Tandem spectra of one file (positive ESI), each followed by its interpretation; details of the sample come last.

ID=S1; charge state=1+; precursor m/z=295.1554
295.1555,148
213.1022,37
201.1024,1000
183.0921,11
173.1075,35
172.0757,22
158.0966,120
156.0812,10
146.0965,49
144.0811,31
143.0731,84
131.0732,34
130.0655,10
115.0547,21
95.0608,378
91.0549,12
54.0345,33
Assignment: alosetron, C17H18N4O, [M+H]+, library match (level 2). SMILES Cc1[nH]cnc1CN1CCc2c(c3ccccc3n2C)C1=O No standard was run, so an isomer is possible. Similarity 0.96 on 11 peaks. tR 1.5 min. Collision energy 57.
Annotated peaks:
  54.0345: C3H4N+
  95.0608: C5H7N2+ (piece *Cc1nc[nH]c1C)
  144.0811: C10H10N+
  146.0965: C10H12N+
  158.0966: C11H12N+
  172.0757: C11H10NO+
  173.1075: C11H13N2+
  183.0921: C12H11N2+
  201.1024: C12H13N2O+ (piece *N1CCc2c(c3ccccc3n2C)C1=O)
  213.1022: C13H13N2O+ (piece *CN1CCc2c(c3ccccc3n2C)C1=O)
  295.1555: C17H19N4O+ precursor

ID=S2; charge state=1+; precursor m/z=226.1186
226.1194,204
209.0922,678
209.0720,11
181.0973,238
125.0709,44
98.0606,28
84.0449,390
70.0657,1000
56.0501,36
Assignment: Ion C10H16N3O3+, likely [M+H]+ of C10H15N3O3; structure open. tR 1.5 min. Collision energy 57.
Chance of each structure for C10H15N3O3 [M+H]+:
  NC(=O)CCC1NC(=O)C2CCCN2C1=O (in silico) (0.20)
  NC(=O)C1CCC(=O)N2CCCC2C(=O)N1 (0.04)
  NC(=O)C1CCCN1C(=O)C1CCC(=O)N1 (0.03)
  other (0.73)
Annotated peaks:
  70.0657: C4H8N+
  84.0449: C4H6NO+
  125.0709: C6H9N2O+
  181.0973: C9H13N2O2+
  209.0922: C10H13N2O3+
  226.1194: C10H16N3O3+ precursor

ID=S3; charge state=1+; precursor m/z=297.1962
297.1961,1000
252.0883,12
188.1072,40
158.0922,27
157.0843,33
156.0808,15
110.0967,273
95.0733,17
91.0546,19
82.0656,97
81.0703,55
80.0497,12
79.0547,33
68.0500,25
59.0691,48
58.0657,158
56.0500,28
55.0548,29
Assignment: [M+H]+ of C19H24N2O. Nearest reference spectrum Palonosetron, c1cc2c3c(c1)C(=O)N(C1CN4CCC1CC4)CC3CCC2; the fit is partial, so an isomer is as likely. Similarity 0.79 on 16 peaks. tR 1.5 min. Collision energy 57.
Annotated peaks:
  55.0548: C4H7+
  56.0500: C3H6N+
  68.0500: C4H6N+
  79.0547: C6H7+
  81.0703: C6H9+
  82.0656: C5H8N+
  91.0546: C7H7+
  110.0967: C7H12N+
  188.1072: C12H14NO+
  297.1961: C19H25N2O+ precursor

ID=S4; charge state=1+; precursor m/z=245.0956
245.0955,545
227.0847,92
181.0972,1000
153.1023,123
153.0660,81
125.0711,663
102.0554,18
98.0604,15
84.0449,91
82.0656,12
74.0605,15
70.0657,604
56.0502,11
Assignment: The ion is C10H17N2O3S+. tR 1.5 min. Collision energy 57.
Annotated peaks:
  70.0657: C4H8N+
  84.0449: C4H6NO+
  125.0711: C6H9N2O+
  153.0660: C7H9N2O2+
  153.1023: C8H13N2O+
  181.0972: C9H13N2O2+
  227.0847: C10H15N2O2S+
  245.0955: C10H17N2O3S+ precursor

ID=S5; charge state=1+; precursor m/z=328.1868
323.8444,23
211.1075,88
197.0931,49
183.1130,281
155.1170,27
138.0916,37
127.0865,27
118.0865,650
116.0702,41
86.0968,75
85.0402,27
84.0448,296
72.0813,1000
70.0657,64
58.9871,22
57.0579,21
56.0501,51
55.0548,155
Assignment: Ion C15H26N3O5+, likely [M+H]+ of C15H25N3O5; structure open. tR 1.5 min. Collision energy 57.
Chance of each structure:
  CC(C)C(NC(=O)C(NC(=O)C1CCC(=O)N1)C(C)C)C(=O)O as [M+H]+ (in silico) (0.19)
  Glu-Val-Val, CC(C)C(NC(=O)C(NC(=O)C(N)CCC(=O)O)C(C)C)C(=O)O as [M+H-H2O]+ (0.11)
  other (0.70)
Annotated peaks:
  55.0548: C4H7+
  56.0501: C3H6N+
  70.0657: C4H8N+
  72.0813: C4H10N+
  84.0448: C4H6NO+
  86.0968: C5H12N+
  116.0702: C5H10NO2+
  118.0865: C5H12NO2+
  183.1130: C9H15N2O2+
  197.0931: C9H13N2O3+
  211.1075: C10H15N2O3+

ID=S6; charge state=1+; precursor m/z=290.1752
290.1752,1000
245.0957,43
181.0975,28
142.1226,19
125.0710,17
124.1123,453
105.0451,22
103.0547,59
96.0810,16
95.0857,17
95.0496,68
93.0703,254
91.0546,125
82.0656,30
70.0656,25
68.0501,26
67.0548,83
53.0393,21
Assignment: The ion is C17H24NO3+. tR 1.5 min. Collision energy 57.
Annotated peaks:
  53.0393: C4H5+
  67.0548: C5H7+
  68.0501: C4H6N+
  70.0656: C4H8N+
  82.0656: C5H8N+
  91.0546: C7H7+
  93.0703: C7H9+
  95.0496: C6H7O+
  103.0547: C8H7+
  124.1123: C8H14N+
  142.1226: C8H16NO+
  290.1752: C17H24NO3+ precursor

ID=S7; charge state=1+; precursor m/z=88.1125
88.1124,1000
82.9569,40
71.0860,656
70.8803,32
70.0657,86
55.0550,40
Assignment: The ion is C5H14N+. tR 1.5 min. Collision energy 57.
Annotated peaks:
  71.0860: C5H11+
  88.1124: C5H14N+ precursor

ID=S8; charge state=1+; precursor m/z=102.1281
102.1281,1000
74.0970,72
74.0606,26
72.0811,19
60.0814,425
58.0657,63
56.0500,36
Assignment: The ion is C6H16N+. tR 1.5 min. Collision energy 57.
Annotated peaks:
  58.0657: C3H8N+
  60.0814: C3H10N+
  72.0811: C4H10N+
  74.0970: C4H12N+
  102.1281: C6H16N+ precursor

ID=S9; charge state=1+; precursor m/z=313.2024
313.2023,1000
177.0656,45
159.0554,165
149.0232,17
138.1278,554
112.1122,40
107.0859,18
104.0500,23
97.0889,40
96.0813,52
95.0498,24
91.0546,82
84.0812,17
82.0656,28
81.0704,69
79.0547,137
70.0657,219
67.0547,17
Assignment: Level 2: Granisetron | C18H24N4O | [M+H]+ | CN1C2CCCC1CC(NC(=O)c1nn(C)c3ccccc13)C2 A positional isomer or stereoisomer could give the same spectrum. tR 1.5 min. Collision energy 57.
Annotated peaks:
  67.0547: C5H7+
  70.0657: C4H8N+
  79.0547: C6H7+
  81.0704: C6H9+
  82.0656: C5H8N+
  84.0812: C5H10N+ tetrahydropyridinium (piperidine type)
  91.0546: C7H7+
  95.0498: C6H7O+
  96.0813: C6H10N+
  104.0500: C7H6N+
  107.0859: C8H11+
  112.1122: C7H14N+
  138.1278: C9H16N+ (piece *C1CC2CCCC(C1)N2C)
  159.0554: C9H7N2O+ (piece *C(=O)c1nn(C)c2ccccc12)
  313.2023: C18H25N4O+ precursor

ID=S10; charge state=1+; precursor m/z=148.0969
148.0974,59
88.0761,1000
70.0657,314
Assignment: The ion is C6H14NO3+. Likely class: Carboxylic acids and derivatives. tR 1.5 min. Collision energy 57.
Annotated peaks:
  70.0657: C4H8N+
  88.0761: C4H10NO+
  148.0974: C6H14NO3+ precursor

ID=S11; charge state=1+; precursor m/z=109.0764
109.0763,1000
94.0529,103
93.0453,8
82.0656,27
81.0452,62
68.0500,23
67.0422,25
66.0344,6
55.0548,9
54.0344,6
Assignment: The ion is C6H9N2+. Likely class: Diazines. tR 1.5 min. Collision energy 57.
Annotated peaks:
  54.0344: C3H4N+
  55.0548: C4H7+
  66.0344: C4H4N+
  68.0500: C4H6N+
  81.0452: C4H5N2+
  82.0656: C5H8N+
  93.0453: C5H5N2+
  94.0529: C5H6N2+•
  109.0763: C6H9N2+ precursor

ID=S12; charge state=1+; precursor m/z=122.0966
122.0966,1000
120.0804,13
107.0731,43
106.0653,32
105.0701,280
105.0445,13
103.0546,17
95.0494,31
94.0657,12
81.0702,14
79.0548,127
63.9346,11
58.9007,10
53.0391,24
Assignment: Ion C8H12N+, likely [M+H]+ of C8H11N; structure open. tR 1.5 min. Collision energy 57.
Chance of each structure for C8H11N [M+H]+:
  Phenethylamine, NCCc1ccccc1 (0.15)
  2,6-Xylidine, Cc1cccc(C)c1N (0.06)
  other (0.79)
Annotated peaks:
  53.0391: C4H5+
  79.0548: C6H7+
  81.0702: C6H9+
  94.0657: C6H8N+
  105.0701: C8H9+
  106.0653: C7H8N+
  122.0966: C8H12N+ precursor

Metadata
Instrument: Thermo Q Exactive HF hybrid Orbitrap
Sample: run type: pooled QC; material: Media; factor: Pool; chromatography: HILIC; ACQUITY UPLC BEH Amide (150 x 2.1mm,1.7um); sample source: bacterial growth media
Project: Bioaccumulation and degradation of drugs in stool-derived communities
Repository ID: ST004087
